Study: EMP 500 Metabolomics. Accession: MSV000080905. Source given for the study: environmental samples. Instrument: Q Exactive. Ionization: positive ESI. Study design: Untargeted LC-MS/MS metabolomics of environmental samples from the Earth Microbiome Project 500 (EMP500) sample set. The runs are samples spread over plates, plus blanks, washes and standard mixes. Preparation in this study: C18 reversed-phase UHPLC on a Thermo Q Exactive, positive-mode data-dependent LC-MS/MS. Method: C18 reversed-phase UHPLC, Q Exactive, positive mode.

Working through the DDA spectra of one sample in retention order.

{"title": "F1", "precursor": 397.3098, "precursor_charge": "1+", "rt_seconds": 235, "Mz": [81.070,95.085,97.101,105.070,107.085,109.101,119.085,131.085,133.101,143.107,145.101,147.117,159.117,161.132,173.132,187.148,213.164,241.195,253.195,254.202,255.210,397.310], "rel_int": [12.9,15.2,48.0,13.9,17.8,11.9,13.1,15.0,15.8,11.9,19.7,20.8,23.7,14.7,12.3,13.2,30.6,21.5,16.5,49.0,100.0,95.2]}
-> The ion is C27H41O2+. Class: Steroids and steroid derivatives. May be an in-source fragment. Confidence 1.00.
Annotated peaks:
397.310 precursor
255.210 C19H27+
254.202 C19H26+•
253.195 C19H25+
241.195 C18H25+
213.164 C16H21+
187.148 C14H19+
173.132 C13H17+
161.132 C12H17+
159.117 C12H15+
147.117 C11H15+
145.101 C11H13+
143.107 C8H15O2+
133.101 C10H13+
131.085 C10H11+
119.085 C9H11+
109.101 C8H13+
107.085 C8H11+
105.070 C8H9+
97.101 C7H13+
95.085 C7H11+
81.070 C6H9+

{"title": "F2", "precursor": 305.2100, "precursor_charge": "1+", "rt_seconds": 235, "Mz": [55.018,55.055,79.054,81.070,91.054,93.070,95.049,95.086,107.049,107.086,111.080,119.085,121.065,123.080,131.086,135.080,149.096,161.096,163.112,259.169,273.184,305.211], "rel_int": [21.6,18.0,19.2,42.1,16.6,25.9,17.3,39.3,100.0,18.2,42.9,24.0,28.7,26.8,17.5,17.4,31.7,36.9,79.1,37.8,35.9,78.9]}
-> Best ion formula, uncertain: C19H29O3+. Confidence 0.80.
Annotated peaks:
305.211 precursor
273.184 C18H25O2+
259.169 C17H23O2+
163.112 C11H15O+
161.096 C11H13O+
149.096 C10H13O+
135.080 C9H11O+
131.086 C10H11+
123.080 C8H11O+
121.065 C8H9O+
119.085 C9H11+
111.080 C7H11O+
107.086 C8H11+
107.049 C7H7O+
95.086 C7H11+
95.049 C6H7O+
93.070 C7H9+
91.054 C7H7+
81.070 C6H9+
79.054 C6H7+
55.055 C4H7+
55.018 C3H3O+

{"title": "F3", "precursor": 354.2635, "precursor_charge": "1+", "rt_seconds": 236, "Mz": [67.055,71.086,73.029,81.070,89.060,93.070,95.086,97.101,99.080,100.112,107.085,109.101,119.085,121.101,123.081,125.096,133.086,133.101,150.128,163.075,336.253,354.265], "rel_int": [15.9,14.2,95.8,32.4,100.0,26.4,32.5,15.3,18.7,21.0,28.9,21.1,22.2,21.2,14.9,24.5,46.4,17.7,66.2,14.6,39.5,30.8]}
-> The ion is C20H36NO4+. Confidence 1.00.
Annotated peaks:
354.265 precursor
336.253 C20H34NO3+
163.075 C10H11O2+
150.128 C10H16N+
133.101 C10H13+
125.096 C8H13O+
123.081 C8H11O+
121.101 C9H13+
119.085 C9H11+
109.101 C8H13+
107.085 C8H11+
100.112 C6H14N+
99.080 C6H11O+
97.101 C7H13+
95.086 C7H11+
93.070 C7H9+
81.070 C6H9+
73.029 C3H5O2+
71.086 C5H11+
67.055 C5H7+

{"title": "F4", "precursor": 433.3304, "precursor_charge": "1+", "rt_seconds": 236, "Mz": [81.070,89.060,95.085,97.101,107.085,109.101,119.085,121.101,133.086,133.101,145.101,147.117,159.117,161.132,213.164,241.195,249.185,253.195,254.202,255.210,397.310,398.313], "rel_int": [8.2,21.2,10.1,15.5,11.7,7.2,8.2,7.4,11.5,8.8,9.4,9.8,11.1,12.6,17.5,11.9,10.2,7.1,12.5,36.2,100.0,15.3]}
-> The ion is C27H45O4+. Class: Steroids and steroid derivatives. Confidence 1.00.
Ranked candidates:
CC(CCCC(C)C1C(O)CC2C3C(O)CC4CC(O)CCC4(C)C3CCC21C)C(=O)O as [M+H-H2O]+ (19%)
3beta,4beta-dihydroxycholest-5-en-26-oate, CC(CCCC(C)C1CCC2C3CC=C4C(O)C(O)CCC4(C)C3CCC12C)C(=O)O as [M+H]+ (5%)
CC(CCCC(C)C1CC(O)C2C3C(O)CC4CC(O)CCC4(C)C3CCC12C)C(=O)O as [M+H-H2O]+ (3%)
other (73%)
Annotated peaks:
397.310 C27H41O2+
255.210 C19H27+
254.202 C19H26+•
249.185 C16H25O2+
241.195 C18H25+
213.164 C16H21+
161.132 C12H17+
159.117 C12H15+
147.117 C11H15+
145.101 C11H13+
133.101 C10H13+
121.101 C9H13+
119.085 C9H11+
109.101 C8H13+
107.085 C8H11+
97.101 C7H13+
95.085 C7H11+
81.070 C6H9+

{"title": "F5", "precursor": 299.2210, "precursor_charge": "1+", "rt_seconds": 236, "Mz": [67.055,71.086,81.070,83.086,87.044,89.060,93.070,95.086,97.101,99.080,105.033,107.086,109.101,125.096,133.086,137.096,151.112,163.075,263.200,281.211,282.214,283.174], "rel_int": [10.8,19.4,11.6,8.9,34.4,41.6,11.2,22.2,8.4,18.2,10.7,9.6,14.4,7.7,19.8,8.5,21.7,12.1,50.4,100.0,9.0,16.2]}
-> Likely formula C17H30O4 ([M+H]+, ion C17H31O4+). Confidence 0.98.
Annotated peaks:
281.211 C17H29O3+
263.200 C17H27O2+
163.075 C10H11O2+
151.112 C10H15O+
137.096 C9H13O+
125.096 C8H13O+
109.101 C8H13+
107.086 C8H11+
105.033 C7H5O+
99.080 C6H11O+
97.101 C7H13+
95.086 C7H11+
93.070 C7H9+
87.044 C4H7O2+
83.086 C6H11+
81.070 C6H9+
71.086 C5H11+
67.055 C5H7+

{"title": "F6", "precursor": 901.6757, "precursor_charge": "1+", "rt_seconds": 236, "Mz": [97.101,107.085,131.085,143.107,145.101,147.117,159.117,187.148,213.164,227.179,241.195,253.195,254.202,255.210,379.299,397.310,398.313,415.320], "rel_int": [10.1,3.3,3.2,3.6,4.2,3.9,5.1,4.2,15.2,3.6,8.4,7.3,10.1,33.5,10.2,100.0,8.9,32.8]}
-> The ion is C54H93O10+. Class: Steroids and steroid derivatives. Confidence 1.00.
Ranked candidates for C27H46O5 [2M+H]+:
CC(CCCC(C)C1C(O)CC2C3C(O)CC4CC(O)CCC4(C)C3CCC21C)C(=O)O (24%)
trihydroxycholestanoic acid, CC(CCCC(C)C1CCC2C3C(O)CC4CC(O)CCC4(C)C3CC(O)C12C)C(=O)O (13%)
CC(CCCC(C)C1CC(O)C2C3C(O)CC4CC(O)CCC4(C)C3CCC12C)C(=O)O (4%)
other (59%)
Annotated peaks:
415.320 C27H43O3+
397.310 C27H41O2+
379.299 C27H39O+
255.210 C19H27+
254.202 C19H26+•
253.195 C19H25+
241.195 C18H25+
213.164 C16H21+
187.148 C14H19+
159.117 C12H15+
145.101 C11H13+
97.101 C7H13+

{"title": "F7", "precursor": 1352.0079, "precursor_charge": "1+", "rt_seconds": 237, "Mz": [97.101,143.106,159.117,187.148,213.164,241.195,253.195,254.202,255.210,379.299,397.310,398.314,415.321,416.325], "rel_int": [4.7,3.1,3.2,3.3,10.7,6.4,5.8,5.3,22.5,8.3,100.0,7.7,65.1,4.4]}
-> Not annotated.

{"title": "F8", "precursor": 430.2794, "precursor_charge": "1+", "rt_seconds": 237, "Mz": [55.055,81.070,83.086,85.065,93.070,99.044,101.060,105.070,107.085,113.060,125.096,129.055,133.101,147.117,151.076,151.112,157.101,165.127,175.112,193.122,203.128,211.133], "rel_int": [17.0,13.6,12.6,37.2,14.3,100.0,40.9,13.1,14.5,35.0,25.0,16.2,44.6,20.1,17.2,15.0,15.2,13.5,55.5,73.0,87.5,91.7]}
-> Likely formula C22H36O7 ([M+NH4]+, ion C22H40NO7+). Confidence 0.95.
Annotated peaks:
211.133 C12H19O3+
203.128 C10H19O4+
193.122 C12H17O2+
175.112 C12H15O+
165.127 C11H17O+
157.101 C12H13+
151.112 C10H15O+
151.076 C9H11O2+
147.117 C11H15+
133.101 C10H13+
129.055 C6H9O3+
125.096 C8H13O+
113.060 C6H9O2+
107.085 C8H11+
105.070 C8H9+
101.060 C5H9O2+
99.044 C5H7O2+
93.070 C7H9+
85.065 C5H9O+
83.086 C6H11+
81.070 C6H9+
55.055 C4H7+

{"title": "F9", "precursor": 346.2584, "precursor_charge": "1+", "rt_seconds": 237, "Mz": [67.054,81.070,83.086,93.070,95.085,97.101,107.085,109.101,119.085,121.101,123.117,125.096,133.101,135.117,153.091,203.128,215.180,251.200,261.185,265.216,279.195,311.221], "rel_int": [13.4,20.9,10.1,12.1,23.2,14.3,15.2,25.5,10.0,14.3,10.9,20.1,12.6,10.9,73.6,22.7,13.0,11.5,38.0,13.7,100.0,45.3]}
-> The ion is C18H36NO5+. Confidence 1.00.
Annotated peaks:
311.221 C18H31O4+
279.195 C17H27O3+
265.216 C17H29O2+
261.185 C17H25O2+
251.200 C16H27O2+
215.180 C16H23+
203.128 C10H19O4+
153.091 C9H13O2+
135.117 C10H15+
133.101 C10H13+
125.096 C8H13O+
123.117 C9H15+
121.101 C9H13+
119.085 C9H11+
109.101 C8H13+
107.085 C8H11+
97.101 C7H13+
95.085 C7H11+
93.070 C7H9+
83.086 C6H11+
81.070 C6H9+
67.054 C5H7+

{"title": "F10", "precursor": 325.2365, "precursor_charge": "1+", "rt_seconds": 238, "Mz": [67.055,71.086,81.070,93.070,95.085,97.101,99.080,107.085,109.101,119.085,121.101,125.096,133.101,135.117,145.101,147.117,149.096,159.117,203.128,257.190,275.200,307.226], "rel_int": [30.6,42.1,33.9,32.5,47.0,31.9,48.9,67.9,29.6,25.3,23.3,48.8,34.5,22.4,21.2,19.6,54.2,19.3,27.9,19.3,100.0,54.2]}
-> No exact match. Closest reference: FA 18:2;O3 ([M+H-H2O]+ 311.2217), shifted by +14.0157 (+CH2). That gives C19H33O4+. The scaffold is a hypothesis.
Annotated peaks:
307.226 C19H31O3+
275.200 C18H27O2+
257.190 C18H25O+
159.117 C12H15+
149.096 C10H13O+
147.117 C11H15+
145.101 C11H13+
135.117 C10H15+
133.101 C10H13+
125.096 C8H13O+
121.101 C9H13+
119.085 C9H11+
109.101 C8H13+
107.085 C8H11+
97.101 C7H13+
95.085 C7H11+
93.070 C7H9+
81.070 C6H9+
67.055 C5H7+

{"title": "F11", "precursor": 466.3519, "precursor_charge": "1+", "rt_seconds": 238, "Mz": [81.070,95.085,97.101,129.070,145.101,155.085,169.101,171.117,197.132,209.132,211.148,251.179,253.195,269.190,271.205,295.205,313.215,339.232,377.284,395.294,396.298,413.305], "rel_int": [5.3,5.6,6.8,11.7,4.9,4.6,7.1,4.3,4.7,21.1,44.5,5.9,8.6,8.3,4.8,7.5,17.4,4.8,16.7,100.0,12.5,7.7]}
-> Likely formula C27H44O5 ([M+NH4]+, ion C27H48NO5+). Class: Steroids and steroid derivatives. Confidence 0.96.
Ranked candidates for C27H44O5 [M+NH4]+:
7beta,12alpha-Dihydroxy-3-oxo-5beta-cholestan-26-oic acid, CC(CCCC(C)C1CCC2C3C(O)CC4CC(=O)CCC4(C)C3CC(O)C12C)C(=O)O (9%)
CC(C)CC1(O)CC(C)C2C1C(=O)C1C3C(O)C(O)C4CC(O)CCC4(C)C3CCC12C (4%)
other (87%)
Annotated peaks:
413.305 C27H41O3+
395.294 C27H39O2+
377.284 C27H37O+
253.195 C19H25+
251.179 C19H23+
211.148 C16H19+
209.132 C16H17+
197.132 C15H17+
171.117 C13H15+
169.101 C13H13+
155.085 C12H11+
145.101 C11H13+
129.070 C10H9+
97.101 C7H13+
95.085 C7H11+
81.070 C6H9+

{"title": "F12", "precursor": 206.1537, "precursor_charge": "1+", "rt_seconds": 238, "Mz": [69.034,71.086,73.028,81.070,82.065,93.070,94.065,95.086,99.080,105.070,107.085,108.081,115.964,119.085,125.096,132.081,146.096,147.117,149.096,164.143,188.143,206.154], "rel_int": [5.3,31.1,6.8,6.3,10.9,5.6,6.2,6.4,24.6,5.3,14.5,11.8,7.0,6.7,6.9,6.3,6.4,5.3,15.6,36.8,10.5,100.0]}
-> Likely formula C13H19NO ([M+H]+, ion C13H20NO+). Confidence 0.92.
Annotated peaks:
206.154 precursor
188.143 C13H18N+
164.143 C11H18N+
149.096 C10H13O+
147.117 C11H15+
146.096 C10H12N+
132.081 C9H10N+
125.096 C8H13O+
119.085 C9H11+
108.081 C7H10N+
107.085 C8H11+
105.070 C8H9+
99.080 C6H11O+
95.086 C7H11+
94.065 C6H8N+
93.070 C7H9+
82.065 C5H8N+
81.070 C6H9+
71.086 C5H11+
69.034 C4H5O+

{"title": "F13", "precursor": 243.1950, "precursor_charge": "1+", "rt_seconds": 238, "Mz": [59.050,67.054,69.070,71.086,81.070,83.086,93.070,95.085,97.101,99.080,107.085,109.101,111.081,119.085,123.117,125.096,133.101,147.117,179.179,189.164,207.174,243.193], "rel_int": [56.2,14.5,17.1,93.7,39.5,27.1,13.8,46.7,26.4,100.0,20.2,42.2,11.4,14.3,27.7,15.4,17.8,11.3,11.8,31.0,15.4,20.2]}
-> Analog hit: FA 18:2;O | [M+H]+ | delta -54.0470 | -C4H6. Likely C14H26O3, observed as [M+H]+. The scaffold is a hypothesis.
Annotated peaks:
243.193 precursor
207.174 C14H23O+
189.164 C14H21+
179.179 C13H23+
147.117 C11H15+
133.101 C10H13+
125.096 C8H13O+
123.117 C9H15+
119.085 C9H11+
111.081 C7H11O+
109.101 C8H13+
107.085 C8H11+
99.080 C6H11O+
97.101 C7H13+
95.085 C7H11+
93.070 C7H9+
83.086 C6H11+
81.070 C6H9+
71.086 C5H11+
69.070 C5H9+
67.054 C5H7+

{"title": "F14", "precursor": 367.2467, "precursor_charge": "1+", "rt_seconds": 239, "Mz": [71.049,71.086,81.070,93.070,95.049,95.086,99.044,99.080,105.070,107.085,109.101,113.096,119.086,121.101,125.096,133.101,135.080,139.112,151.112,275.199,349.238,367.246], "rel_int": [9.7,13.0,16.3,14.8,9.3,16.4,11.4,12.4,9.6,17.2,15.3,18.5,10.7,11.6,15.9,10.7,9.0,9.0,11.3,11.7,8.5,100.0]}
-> The ion is C21H35O5+. Confidence 1.00.
Annotated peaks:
367.246 precursor
349.238 C21H33O4+
275.199 C18H27O2+
151.112 C10H15O+
139.112 C9H15O+
135.080 C9H11O+
133.101 C10H13+
125.096 C8H13O+
121.101 C9H13+
119.086 C9H11+
113.096 C7H13O+
109.101 C8H13+
107.085 C8H11+
105.070 C8H9+
99.080 C6H11O+
99.044 C5H7O2+
95.086 C7H11+
95.049 C6H7O+
93.070 C7H9+
81.070 C6H9+
71.086 C5H11+
71.049 C4H7O+

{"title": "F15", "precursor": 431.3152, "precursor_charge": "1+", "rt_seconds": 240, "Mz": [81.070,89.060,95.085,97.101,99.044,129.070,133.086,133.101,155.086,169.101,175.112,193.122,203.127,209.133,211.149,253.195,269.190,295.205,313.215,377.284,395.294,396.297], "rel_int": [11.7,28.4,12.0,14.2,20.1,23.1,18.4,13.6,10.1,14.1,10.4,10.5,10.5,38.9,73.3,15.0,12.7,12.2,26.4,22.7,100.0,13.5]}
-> The ion is C27H43O4+. Class: Steroids and steroid derivatives. Confidence 1.00.
Annotated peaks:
395.294 C27H39O2+
377.284 C27H37O+
313.215 C21H29O2+
269.190 C19H25O+
253.195 C19H25+
211.149 C16H19+
209.133 C16H17+
203.127 C10H19O4+
193.122 C12H17O2+
175.112 C12H15O+
169.101 C13H13+
155.086 C12H11+
133.101 C10H13+
129.070 C10H9+
99.044 C5H7O2+
97.101 C7H13+
95.085 C7H11+
81.070 C6H9+

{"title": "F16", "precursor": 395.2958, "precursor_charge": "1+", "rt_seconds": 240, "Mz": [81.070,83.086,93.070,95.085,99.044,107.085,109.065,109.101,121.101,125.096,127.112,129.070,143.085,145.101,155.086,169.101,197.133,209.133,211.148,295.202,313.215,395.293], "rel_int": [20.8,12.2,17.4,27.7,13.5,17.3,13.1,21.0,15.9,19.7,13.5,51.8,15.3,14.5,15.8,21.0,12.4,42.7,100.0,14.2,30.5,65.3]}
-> The ion is C27H39O2+. Class: Steroids and steroid derivatives. May be an in-source fragment. Confidence 0.99.
Annotated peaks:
395.293 precursor
313.215 C21H29O2+
211.148 C16H19+
209.133 C16H17+
197.133 C15H17+
169.101 C13H13+
155.086 C12H11+
145.101 C11H13+
143.085 C11H11+
129.070 C10H9+
127.112 C8H15O+
125.096 C8H13O+
121.101 C9H13+
109.101 C8H13+
109.065 C7H9O+
107.085 C8H11+
99.044 C5H7O2+
95.085 C7H11+
93.070 C7H9+
83.086 C6H11+
81.070 C6H9+

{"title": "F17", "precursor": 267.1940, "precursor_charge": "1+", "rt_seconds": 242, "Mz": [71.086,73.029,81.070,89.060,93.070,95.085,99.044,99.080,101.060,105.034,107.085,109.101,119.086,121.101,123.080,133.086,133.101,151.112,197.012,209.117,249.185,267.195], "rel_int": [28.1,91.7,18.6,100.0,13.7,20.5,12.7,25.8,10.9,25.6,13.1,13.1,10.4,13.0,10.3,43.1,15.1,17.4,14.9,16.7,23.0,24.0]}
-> The ion is C16H27O3+. Confidence 0.99.
Annotated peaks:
267.195 precursor
249.185 C16H25O2+
209.117 C12H17O3+
151.112 C10H15O+
133.101 C10H13+
123.080 C8H11O+
121.101 C9H13+
119.086 C9H11+
109.101 C8H13+
107.085 C8H11+
105.034 C7H5O+
101.060 C5H9O2+
99.080 C6H11O+
99.044 C5H7O2+
95.085 C7H11+
93.070 C7H9+
81.070 C6H9+
73.029 C3H5O2+
71.086 C5H11+

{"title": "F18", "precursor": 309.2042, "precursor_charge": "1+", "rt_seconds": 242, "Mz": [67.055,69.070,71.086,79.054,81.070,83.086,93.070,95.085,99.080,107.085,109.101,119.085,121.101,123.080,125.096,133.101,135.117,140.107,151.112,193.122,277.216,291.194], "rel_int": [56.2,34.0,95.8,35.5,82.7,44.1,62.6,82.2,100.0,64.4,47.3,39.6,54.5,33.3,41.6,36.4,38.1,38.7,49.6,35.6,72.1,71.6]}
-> The ion is C18H29O4+. Confidence 1.00.
Annotated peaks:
291.194 C18H27O3+
193.122 C12H17O2+
151.112 C10H15O+
135.117 C10H15+
133.101 C10H13+
125.096 C8H13O+
123.080 C8H11O+
121.101 C9H13+
119.085 C9H11+
109.101 C8H13+
107.085 C8H11+
99.080 C6H11O+
95.085 C7H11+
93.070 C7H9+
83.086 C6H11+
81.070 C6H9+
79.054 C6H7+
71.086 C5H11+
69.070 C5H9+
67.055 C5H7+

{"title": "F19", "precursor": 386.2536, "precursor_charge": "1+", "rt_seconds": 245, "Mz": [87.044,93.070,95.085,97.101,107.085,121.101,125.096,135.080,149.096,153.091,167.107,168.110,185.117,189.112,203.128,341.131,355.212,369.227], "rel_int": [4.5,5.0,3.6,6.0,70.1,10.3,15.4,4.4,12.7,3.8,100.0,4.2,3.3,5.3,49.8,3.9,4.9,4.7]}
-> The ion is C20H36NO6+. Confidence 0.99.
Annotated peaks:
369.227 C20H33O6+
355.212 C19H31O6+
203.128 C10H19O4+
189.112 C9H17O4+
167.107 C10H15O2+
149.096 C10H13O+
135.080 C9H11O+
125.096 C8H13O+
121.101 C9H13+
107.085 C8H11+
97.101 C7H13+
93.070 C7H9+
87.044 C4H7O2+

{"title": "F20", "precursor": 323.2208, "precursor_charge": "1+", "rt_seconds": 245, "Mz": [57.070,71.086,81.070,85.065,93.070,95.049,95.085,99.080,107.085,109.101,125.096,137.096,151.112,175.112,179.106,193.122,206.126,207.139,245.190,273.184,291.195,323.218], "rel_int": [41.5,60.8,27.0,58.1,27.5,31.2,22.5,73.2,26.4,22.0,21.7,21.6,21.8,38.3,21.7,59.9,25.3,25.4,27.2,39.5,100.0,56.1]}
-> No confident match or formula.

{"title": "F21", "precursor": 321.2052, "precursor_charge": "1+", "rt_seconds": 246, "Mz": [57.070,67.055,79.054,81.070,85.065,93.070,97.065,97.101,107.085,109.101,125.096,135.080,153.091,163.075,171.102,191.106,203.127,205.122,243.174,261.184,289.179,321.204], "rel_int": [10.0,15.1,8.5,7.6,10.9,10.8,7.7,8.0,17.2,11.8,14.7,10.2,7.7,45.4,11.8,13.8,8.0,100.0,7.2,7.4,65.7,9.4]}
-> The ion is C19H29O4+. Confidence 0.99.
Annotated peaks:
321.204 precursor
289.179 C18H25O3+
261.184 C17H25O2+
243.174 C17H23O+
205.122 C13H17O2+
203.127 C10H19O4+
191.106 C12H15O2+
171.102 C9H15O3+
163.075 C10H11O2+
153.091 C9H13O2+
135.080 C9H11O+
125.096 C8H13O+
109.101 C8H13+
107.085 C8H11+
97.101 C7H13+
97.065 C6H9O+
93.070 C7H9+
85.065 C5H9O+
81.070 C6H9+
79.054 C6H7+
67.055 C5H7+
57.070 C4H9+

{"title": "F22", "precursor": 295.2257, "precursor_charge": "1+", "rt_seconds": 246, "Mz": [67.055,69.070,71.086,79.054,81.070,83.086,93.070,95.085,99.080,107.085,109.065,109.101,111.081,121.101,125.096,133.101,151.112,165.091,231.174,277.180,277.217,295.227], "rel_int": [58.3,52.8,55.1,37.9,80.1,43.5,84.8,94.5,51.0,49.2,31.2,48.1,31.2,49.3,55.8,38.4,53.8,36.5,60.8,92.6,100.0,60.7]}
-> The ion is C18H31O3+. Confidence 1.00.
Annotated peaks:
295.227 precursor
277.217 C18H29O2+
231.174 C16H23O+
165.091 C10H13O2+
151.112 C10H15O+
133.101 C10H13+
125.096 C8H13O+
121.101 C9H13+
111.081 C7H11O+
109.101 C8H13+
109.065 C7H9O+
107.085 C8H11+
99.080 C6H11O+
95.085 C7H11+
93.070 C7H9+
83.086 C6H11+
81.070 C6H9+
79.054 C6H7+
71.086 C5H11+
69.070 C5H9+
67.055 C5H7+

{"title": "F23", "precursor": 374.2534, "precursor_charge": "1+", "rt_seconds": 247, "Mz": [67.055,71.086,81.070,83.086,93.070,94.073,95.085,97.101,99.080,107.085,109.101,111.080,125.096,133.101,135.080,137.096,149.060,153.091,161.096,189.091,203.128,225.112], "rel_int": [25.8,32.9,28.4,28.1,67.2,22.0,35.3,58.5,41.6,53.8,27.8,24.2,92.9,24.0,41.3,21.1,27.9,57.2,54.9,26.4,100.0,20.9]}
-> Likely formula C19H32O6 ([M+NH4]+, ion C19H36NO6+). Confidence 0.92.
Annotated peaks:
203.128 C10H19O4+
189.091 C12H13O2+
161.096 C11H13O+
153.091 C9H13O2+
149.060 C9H9O2+
137.096 C9H13O+
135.080 C9H11O+
133.101 C10H13+
125.096 C8H13O+
111.080 C7H11O+
109.101 C8H13+
107.085 C8H11+
99.080 C6H11O+
97.101 C7H13+
95.085 C7H11+
93.070 C7H9+
83.086 C6H11+
81.070 C6H9+
71.086 C5H11+
67.055 C5H7+

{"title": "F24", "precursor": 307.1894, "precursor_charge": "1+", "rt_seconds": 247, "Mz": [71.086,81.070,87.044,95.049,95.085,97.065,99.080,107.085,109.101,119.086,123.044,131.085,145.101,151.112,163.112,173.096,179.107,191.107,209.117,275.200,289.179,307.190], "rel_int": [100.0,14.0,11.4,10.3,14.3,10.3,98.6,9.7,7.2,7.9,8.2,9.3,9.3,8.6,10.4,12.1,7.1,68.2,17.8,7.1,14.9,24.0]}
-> The ion is C18H27O4+. May be an in-source fragment. Confidence 1.00.
Annotated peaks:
307.190 precursor
289.179 C18H25O3+
209.117 C12H17O3+
191.107 C12H15O2+
179.107 C11H15O2+
173.096 C12H13O+
163.112 C11H15O+
151.112 C10H15O+
145.101 C11H13+
131.085 C10H11+
123.044 C7H7O2+
119.086 C9H11+
109.101 C8H13+
107.085 C8H11+
99.080 C6H11O+
97.065 C6H9O+
95.085 C7H11+
95.049 C6H7O+
87.044 C4H7O2+
81.070 C6H9+
71.086 C5H11+

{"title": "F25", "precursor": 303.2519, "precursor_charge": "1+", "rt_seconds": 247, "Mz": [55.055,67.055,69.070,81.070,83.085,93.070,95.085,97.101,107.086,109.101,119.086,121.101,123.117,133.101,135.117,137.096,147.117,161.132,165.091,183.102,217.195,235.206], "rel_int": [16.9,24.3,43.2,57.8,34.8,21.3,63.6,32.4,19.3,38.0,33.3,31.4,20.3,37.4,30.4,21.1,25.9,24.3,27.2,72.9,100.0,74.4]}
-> Likely formula C17H34O4 ([M+H]+, ion C17H35O4+). Class: Fatty Acyls. Confidence 0.97.
Ranked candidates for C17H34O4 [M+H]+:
methyl 10,16-dihydroxyhexadecanoate, COC(=O)CCCCCCCCC(O)CCCCCCO (28%)
methyl 9,16-dihydroxyhexadecanoate, COC(=O)CCCCCCCC(O)CCCCCCCO (14%)
methyl 7,16-dihydroxyhexadecanoate, COC(=O)CCCCCC(O)CCCCCCCCCO (4%)
methyl 8,16-dihydroxyhexadecanoate, COC(=O)CCCCCCC(O)CCCCCCCCO (3%)
other (51%)
Annotated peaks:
235.206 C16H27O+
217.195 C16H25+
161.132 C12H17+
147.117 C11H15+
137.096 C9H13O+
135.117 C10H15+
133.101 C10H13+
123.117 C9H15+
121.101 C9H13+
119.086 C9H11+
109.101 C8H13+
107.086 C8H11+
97.101 C7H13+
95.085 C7H11+
93.070 C7H9+
83.085 C6H11+
81.070 C6H9+
69.070 C5H9+
67.055 C5H7+
55.055 C4H7+
